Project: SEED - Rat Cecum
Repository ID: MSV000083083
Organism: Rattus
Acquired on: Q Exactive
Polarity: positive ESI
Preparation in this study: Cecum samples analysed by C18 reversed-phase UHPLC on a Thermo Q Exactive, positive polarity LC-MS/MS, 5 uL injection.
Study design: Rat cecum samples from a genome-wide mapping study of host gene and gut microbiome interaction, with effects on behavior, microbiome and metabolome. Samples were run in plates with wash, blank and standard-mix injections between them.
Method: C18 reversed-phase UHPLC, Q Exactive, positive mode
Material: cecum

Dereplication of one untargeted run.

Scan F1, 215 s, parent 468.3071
m/z 70.0310/4 91.9135/4 110.0712/68(C5H8N3+) 113.0721/4 125.0957/3 147.1867/3 156.0769/100(C6H10N3O2+) 250.0533/4 272.1906/4 468.3071/32(C24H42N3O6+ (precursor)).
Ion C24H42N3O6+, likely [M+H]+ of C24H41N3O6; structure open. Likely class: Carboxylic acids and derivatives.

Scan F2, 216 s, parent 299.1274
m/z 107.0491/85(C7H7O+ (*Cc1cccc(O)c1)) 133.0648/100(C9H9O+) 134.0687/5 145.0649/4(C10H9O+) 149.0600/3(C9H9O2+) 235.1137/5 239.0724/3 245.0954/5(C18H13O+ loss of 3 H2O) 263.1068/20(C18H15O2+ loss of 2 H2O) 281.1183/12.
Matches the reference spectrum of Enterolactone. Formula C18H18O4, ion [M+H]+, structure O=C1OCC(Cc2cccc(O)c2)C1Cc1cccc(O)c1. (Lignans, neolignans and related compounds / Furanoid lignans)

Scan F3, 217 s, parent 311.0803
m/z 68.0498/9 92.0494/5(C6H6N+) 108.0443/47(C6H6NO+) 155.0688/6 156.0113/79(C6H6NO2S+) 156.0768/100(C6H10N3O2+) 218.0230/13(C6H8N3O4S+ loss of C6H7N) 236.0333/5 245.1031/19(C12H13N4O2+ loss of H2O2S) 311.0803/97(C12H15N4O4S+ (precursor)).
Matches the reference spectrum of Sulfadimethoxine. Formula C12H14N4O4S, ion [M+H]+, structure COc1cc(NS(=O)(=O)c2ccc(N)cc2)nc(OC)n1. The spectrum does not separate it from Sulfadoxine (COc1ncnc(NS(=O)(=O)c2ccc(N)cc2)c1OC). Class: Benzenoids > Benzene and substituted derivatives.

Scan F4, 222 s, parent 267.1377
m/z 54.0814/6 71.9353/6 107.0493/100(C7H7O+) 121.0652/9(C8H9O+) 133.0646/33(C9H9O+) 159.0805/8(C11H11O+) 267.1398/13(C18H19O2+ (precursor)).
Ion formula C18H19O2+; adduct and structure open.

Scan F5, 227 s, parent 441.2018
m/z 145.0283/24(C9H5O2+) 177.0545/100(C10H9O3+ feruloyl acylium) 178.0582/4 265.1545/31(C14H21N2O3+ (*NCCCCNC(=O)C=Cc1ccc(O)c(OC)c1)) 375.9228/3.
[M+H]+ of C24H28N2O6: Diferuloyl putrescine, COc1cc(C=CC(=O)NCCCCNC(=O)C=Cc2ccc(O)c(OC)c2)ccc1O. Likely class: Cinnamic acids and derivatives.
Ranked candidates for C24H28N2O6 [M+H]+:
- Diferuloyl putrescine, COc1cc(C=CC(=O)NCCCCNC(=O)C=Cc2ccc(O)c(OC)c2)ccc1O (0.95)
- other (0.05)

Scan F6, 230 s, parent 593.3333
m/z 166.0862/8(C9H12NO2+) 180.1016/7(C10H14NO2+) 285.1584/8 343.1655/50(C19H23N2O4+) 344.1724/100(C19H24N2O4+•) 345.1802/70(C19H25N2O4+) 468.2506/32 469.2568/6 539.3475/5 593.3334/26(C33H45N4O6+ (precursor)).
Ion C33H45N4O6+, likely [M+H]+ of C33H44N4O6; structure open. Likely class: Tetrapyrroles and derivatives.
Ranked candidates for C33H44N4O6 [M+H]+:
- Urobilinogen, CCC1=C(C)C(Cc2[nH]c(Cc3[nH]c(CC4NC(=O)C(C)=C4CC)c(C)c3CCC(=O)O)c(CCC(=O)O)c2C)NC1=O (0.49)
- CCC=C(C)C(CC1=NC(=Cc2[nH]c(CC3NC(=O)C(C)=C3CC)c(C)c2CCC(=O)O)C(CCC(=O)O)=C1C)NC=O (0.04)
- other (0.47)

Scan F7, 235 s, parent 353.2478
m/z 81.0699/8(C6H9+) 95.0854/10(C7H11+) 107.0857/6(C8H11+) 157.1007/13(C12H13+) 159.1167/8(C12H15+) 197.1325/7(C15H17+) 211.1479/11(C16H19+) 317.2266/8(C24H29+ loss of 2 H2O) 335.2364/22(C24H31O+ loss of H2O) 353.2477/100(C24H33O2+ (precursor)).
Ion formula C24H33O2+; adduct and structure open. Likely class: Steroids and steroid derivatives.

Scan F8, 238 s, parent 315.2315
m/z 81.0702/17(C6H9+) 91.0544/15(C7H7+) 121.1010/15(C9H13+) 133.1017/15(C10H13+) 147.1168/40(C11H15+) 159.1169/28(C12H15+) 175.1115/29(C12H15O+) 279.2104/28(C21H27+ loss of 2 H2O) 297.2210/42(C21H29O+ loss of H2O) 315.2319/100(C21H31O2+ (precursor)).
Ion formula C21H31O2+; adduct and structure open. Likely class: Steroids and steroid derivatives.
